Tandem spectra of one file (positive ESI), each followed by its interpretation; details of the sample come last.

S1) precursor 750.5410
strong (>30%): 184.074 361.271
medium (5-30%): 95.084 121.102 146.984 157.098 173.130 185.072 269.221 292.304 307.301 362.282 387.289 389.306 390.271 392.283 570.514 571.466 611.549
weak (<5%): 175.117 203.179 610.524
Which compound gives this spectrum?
The ion is C43H77NO7P+. Confidence 0.99. Eluted at 9.4 min.

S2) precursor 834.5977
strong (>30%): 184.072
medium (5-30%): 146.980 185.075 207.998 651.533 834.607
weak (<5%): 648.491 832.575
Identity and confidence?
The ion is C48H85NO8P+. Class: Glycerophospholipids. Confidence 1.00. Eluted at 9.4 min.

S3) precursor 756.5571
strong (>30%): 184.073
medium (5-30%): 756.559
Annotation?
C42H79NO8P+; most likely C42H78NO8P as [M+H]+. No structure assigned. Class: Glycerophospholipids. Confidence 0.98. Eluted at 9.9 min.

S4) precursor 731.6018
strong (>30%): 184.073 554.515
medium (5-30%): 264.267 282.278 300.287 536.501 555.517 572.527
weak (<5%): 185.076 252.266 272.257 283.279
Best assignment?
The ion is C41H84N2O6P+. Class: Sphingolipids. Confidence 0.99. Eluted at 9.9 min.

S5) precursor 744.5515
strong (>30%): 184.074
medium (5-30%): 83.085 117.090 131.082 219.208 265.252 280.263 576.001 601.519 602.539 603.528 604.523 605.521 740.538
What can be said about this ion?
The ion is C41H79NO8P+. Class: Glycerophospholipids. Confidence 0.96. Eluted at 10.3 min.

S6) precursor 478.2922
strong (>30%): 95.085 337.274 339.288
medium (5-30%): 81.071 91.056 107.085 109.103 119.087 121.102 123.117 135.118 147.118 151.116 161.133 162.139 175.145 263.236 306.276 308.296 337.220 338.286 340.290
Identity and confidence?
The ion is C23H45NO7P+. Class: Glycerophospholipids. Confidence 0.98. Eluted at 13.3 min.

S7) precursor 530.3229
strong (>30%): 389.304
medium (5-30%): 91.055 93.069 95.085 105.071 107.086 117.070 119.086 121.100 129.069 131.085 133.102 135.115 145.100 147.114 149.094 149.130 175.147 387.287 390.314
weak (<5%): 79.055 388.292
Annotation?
LPE 22:4, C27H48NO7P, [M+H]+; lysophosphatidylethanolamine by its class-specific fragments. Eluted at 13.3 min.

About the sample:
Organism or sample type: Mus musculus
MS platform: maXis
Sample metadata: method: C18 reverse phase, ESI positive, maXis Impact HD; material: colon; treatment: gavage of Taurocholic acid; health: healthy; background: antibiotic treated (ampicillin, vancomycin, neomycin, metronidazole); extract: methanol-water (7:3)
Data set: Antibiotic Mice All Tissue
